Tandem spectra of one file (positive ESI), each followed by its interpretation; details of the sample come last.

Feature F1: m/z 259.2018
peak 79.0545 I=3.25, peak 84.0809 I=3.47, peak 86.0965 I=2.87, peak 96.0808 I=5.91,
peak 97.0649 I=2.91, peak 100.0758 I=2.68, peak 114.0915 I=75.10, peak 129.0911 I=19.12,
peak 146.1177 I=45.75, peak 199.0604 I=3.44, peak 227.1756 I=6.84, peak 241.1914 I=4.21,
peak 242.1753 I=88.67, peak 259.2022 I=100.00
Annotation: Ion C13H27N2O3+, likely [M+H]+ of C13H26N2O3; structure open. Likely class: Fatty Acyls. (p = 0.98). Observed at 3.4 min.
Annotated peaks: 96.0808: C6H10N+; 114.0915: C6H12NO+; 129.0911: C7H13O2+; 146.1177: C7H16NO2+; 227.1756: C12H23N2O2+; 241.1914: C13H25N2O2+; 242.1753: C13H24NO3+; 259.2022: C13H27N2O3+ (precursor)
Possible structures for C13H26N2O3 [M+H]+ (probability): methyl 6-(6-aminohexanoylamino)hexanoate, COC(=O)CCCCCNC(=O)CCCCCN (in silico) (0.21); other (0.79)

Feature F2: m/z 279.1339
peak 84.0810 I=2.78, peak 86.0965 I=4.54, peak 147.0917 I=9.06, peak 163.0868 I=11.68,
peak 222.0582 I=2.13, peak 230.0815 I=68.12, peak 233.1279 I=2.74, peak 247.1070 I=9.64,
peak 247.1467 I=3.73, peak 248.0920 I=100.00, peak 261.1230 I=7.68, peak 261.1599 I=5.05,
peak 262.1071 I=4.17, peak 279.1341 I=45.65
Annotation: Composition C14H19N2O4+; not identified further. (p = 0.96). Observed at 3.4 min.
Annotated peaks: 86.0965: C5H12N+; 147.0917: C9H11N2+; 163.0868: C9H11N2O+; 230.0815: C13H12NO3+; 248.0920: C13H14NO4+; 261.1230: C14H17N2O3+; 262.1071: C14H16NO4+; 279.1341: C14H19N2O4+ (precursor)

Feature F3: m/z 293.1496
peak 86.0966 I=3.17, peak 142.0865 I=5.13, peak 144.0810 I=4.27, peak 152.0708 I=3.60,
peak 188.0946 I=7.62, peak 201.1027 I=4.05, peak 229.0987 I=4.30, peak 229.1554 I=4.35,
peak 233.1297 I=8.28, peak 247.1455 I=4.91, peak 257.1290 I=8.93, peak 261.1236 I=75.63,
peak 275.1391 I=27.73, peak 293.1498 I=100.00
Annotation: Composition C15H21N2O4+; not identified further. (p = 0.99). Observed at 3.5 min.
Annotated peaks: 86.0966: C5H12N+; 142.0865: C7H12NO2+; 144.0810: C10H10N+; 152.0708: C8H10NO2+; 188.0946: C11H12N2O+•; 201.1027: C12H13N2O+; 233.1297: C13H17N2O2+; 257.1290: C15H17N2O2+; 261.1236: C14H17N2O3+; 275.1391: C15H19N2O3+; 293.1498: C15H21N2O4+ (precursor)

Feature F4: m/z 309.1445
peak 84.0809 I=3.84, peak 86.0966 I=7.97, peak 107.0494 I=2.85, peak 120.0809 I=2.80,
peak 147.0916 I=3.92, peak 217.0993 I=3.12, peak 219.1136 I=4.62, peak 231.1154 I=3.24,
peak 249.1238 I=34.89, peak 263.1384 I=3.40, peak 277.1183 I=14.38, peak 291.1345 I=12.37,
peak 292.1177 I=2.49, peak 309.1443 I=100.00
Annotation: Ion C15H21N2O5+, likely [M+H]+ of C15H20N2O5; structure open. (p = 0.83). Observed at 3.4 min.
Annotated peaks: 84.0809: C5H10N+; 86.0966: C5H12N+; 107.0494: C7H7O+; 120.0809: C8H10N+; 147.0916: C9H11N2+; 219.1136: C12H15N2O2+; 249.1238: C13H17N2O3+; 263.1384: C14H19N2O3+; 277.1183: C14H17N2O4+; 291.1345: C15H19N2O4+; 292.1177: C15H18NO5+; 309.1443: C15H21N2O5+ (precursor)

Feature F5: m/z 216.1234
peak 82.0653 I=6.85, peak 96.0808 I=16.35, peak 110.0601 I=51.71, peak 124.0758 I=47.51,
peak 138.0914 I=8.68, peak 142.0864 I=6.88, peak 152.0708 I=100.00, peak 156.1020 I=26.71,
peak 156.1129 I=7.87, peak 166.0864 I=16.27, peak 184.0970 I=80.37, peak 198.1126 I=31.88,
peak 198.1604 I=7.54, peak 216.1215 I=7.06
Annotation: Ion C10H18NO4+, likely [M+H]+ of C10H17NO4; structure open. (p = 0.92). Observed at 3.6 min.
Annotated peaks: 82.0653: C5H8N+; 96.0808: C6H10N+; 110.0601: C6H8NO+; 124.0758: C7H10NO+; 138.0914: C8H12NO+; 142.0864: C7H12NO2+; 152.0708: C8H10NO2+; 156.1020: C8H14NO2+; 166.0864: C9H12NO2+; 184.0970: C9H14NO3+; 198.1126: C10H16NO3+; 216.1215: C10H18NO4+ (precursor)

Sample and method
Source given for the study: environmental samples
Acquired on: Q Exactive
Extract: solid-phase extraction (PPL)
Setting: coral reef, Moorea
Material: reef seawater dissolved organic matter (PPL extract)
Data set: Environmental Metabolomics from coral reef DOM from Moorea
